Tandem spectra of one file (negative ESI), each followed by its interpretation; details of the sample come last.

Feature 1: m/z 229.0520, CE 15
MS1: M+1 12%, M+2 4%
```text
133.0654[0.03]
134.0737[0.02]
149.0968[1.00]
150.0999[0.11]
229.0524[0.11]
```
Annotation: Ion C10H13O4S-, likely [M-H]- of C10H14O4S; structure open. Class: Organic sulfuric acids and derivatives. Estimated probability 1.00. Eluted at 401 s.
Assigned peaks: 149.0968 = C10H13O- loss of SO3; 229.0524 = C10H13O4S- (precursor)
Ranked candidates for C10H14O4S [M-H]-: (2-methyl-5-propan-2-ylphenyl) hydrogen sulfate, Cc1ccc(C(C)C)cc1OS(=O)(=O)O 0.09; CC(C)(C)c1cccc(OS(=O)(=O)O)c1 (in silico) 0.05; thymol sulfate, Cc1ccc(C(C)C)c(OS(=O)(=O)O)c1 0.04; (4-tert-butylphenyl) hydrogen sulfate, CC(C)(C)c1ccc(OS(=O)(=O)O)cc1 (in silico) 0.03; not listed 0.79

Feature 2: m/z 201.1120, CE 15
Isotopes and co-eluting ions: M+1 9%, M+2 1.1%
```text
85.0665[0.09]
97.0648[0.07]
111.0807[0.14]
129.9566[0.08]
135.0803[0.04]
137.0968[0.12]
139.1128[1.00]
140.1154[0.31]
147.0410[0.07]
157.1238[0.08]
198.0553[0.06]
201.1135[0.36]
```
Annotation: Ion C10H17O4-, likely [M-H]- of C10H18O4; structure open. Estimated probability 0.96. Eluted at 370 s.
Assigned peaks: 85.0665 = C5H9O-; 97.0648 = C6H9O-; 111.0807 = C7H11O- loss of C3H6O3; 135.0803 = C9H11O- loss of CH6O3; 137.0968 = C9H13O- loss of CH2O2 + H2O; 139.1128 = C9H15O- loss of CH2O3; 157.1238 = C9H17O2- loss of CO2; 201.1135 = C10H17O4- (precursor)

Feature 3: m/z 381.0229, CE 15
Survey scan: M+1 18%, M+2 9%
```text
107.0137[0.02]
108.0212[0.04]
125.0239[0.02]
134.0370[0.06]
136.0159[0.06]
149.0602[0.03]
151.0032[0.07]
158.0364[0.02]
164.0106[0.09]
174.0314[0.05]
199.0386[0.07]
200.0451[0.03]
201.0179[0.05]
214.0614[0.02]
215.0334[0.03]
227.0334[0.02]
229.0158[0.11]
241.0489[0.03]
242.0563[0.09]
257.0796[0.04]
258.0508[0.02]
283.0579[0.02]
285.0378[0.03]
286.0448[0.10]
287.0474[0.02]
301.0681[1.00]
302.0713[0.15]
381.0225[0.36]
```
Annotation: No confident match or formula. Eluted at 361 s.

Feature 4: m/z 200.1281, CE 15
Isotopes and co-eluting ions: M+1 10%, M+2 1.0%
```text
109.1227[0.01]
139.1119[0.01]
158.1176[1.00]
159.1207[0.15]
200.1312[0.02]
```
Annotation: Ion C10H18NO3-, likely [M-H]- of C10H19NO3; structure open. Class: Carboxylic acids and derivatives. Estimated probability 0.99. Eluted at 393 s.
Assigned peaks: 158.1176 = C8H16NO2- loss of C2H2O; 200.1312 = C10H18NO3- (precursor)
Ranked candidates for C10H19NO3 [M-H]-: N-Acetylaminooctanoic acid, CCCCCCC(NC(C)=O)C(=O)O 0.43; 2-acetamido-6-methylheptanoic acid, CC(=O)NC(CCCC(C)C)C(=O)O 0.05; 2-acetamido-5,5-dimethylhexanoic acid, CC(=O)NC(CCC(C)(C)C)C(=O)O 0.04; not listed 0.48

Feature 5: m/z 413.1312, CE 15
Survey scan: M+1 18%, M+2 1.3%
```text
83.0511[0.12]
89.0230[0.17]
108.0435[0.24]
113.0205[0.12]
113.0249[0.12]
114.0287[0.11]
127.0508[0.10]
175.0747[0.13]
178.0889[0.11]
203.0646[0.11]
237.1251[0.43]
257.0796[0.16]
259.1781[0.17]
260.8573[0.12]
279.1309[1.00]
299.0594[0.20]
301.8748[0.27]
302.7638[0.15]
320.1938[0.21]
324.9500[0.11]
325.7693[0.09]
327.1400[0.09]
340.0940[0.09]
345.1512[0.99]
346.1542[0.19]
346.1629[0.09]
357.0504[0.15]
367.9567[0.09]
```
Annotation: No annotation. Eluted at 296 s.

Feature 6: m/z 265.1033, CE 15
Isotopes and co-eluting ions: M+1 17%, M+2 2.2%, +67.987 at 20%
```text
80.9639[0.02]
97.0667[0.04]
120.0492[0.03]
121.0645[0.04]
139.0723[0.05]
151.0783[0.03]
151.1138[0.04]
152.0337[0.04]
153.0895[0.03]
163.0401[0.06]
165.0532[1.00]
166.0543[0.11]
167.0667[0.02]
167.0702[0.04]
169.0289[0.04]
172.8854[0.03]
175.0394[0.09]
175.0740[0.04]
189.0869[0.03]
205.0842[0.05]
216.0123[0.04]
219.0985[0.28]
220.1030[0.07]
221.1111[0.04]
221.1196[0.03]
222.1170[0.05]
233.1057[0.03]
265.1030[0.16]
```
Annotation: The ion is C12H18NaO5-. Another ion of the same compound would help confirm this. Estimated probability 0.93. Eluted at 324 s.
Assigned peaks: 121.0645 = C6H10NaO-; 151.1138 = C10H15O-; 163.0401 = C9H7O3-; 165.0532 = C7H10NaO3-; 205.0842 = C10H14NaO3- loss of C2H4O2; 265.1030 = C12H18NaO5- (precursor)

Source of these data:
MS platform: Waters SYNAPT G2-S
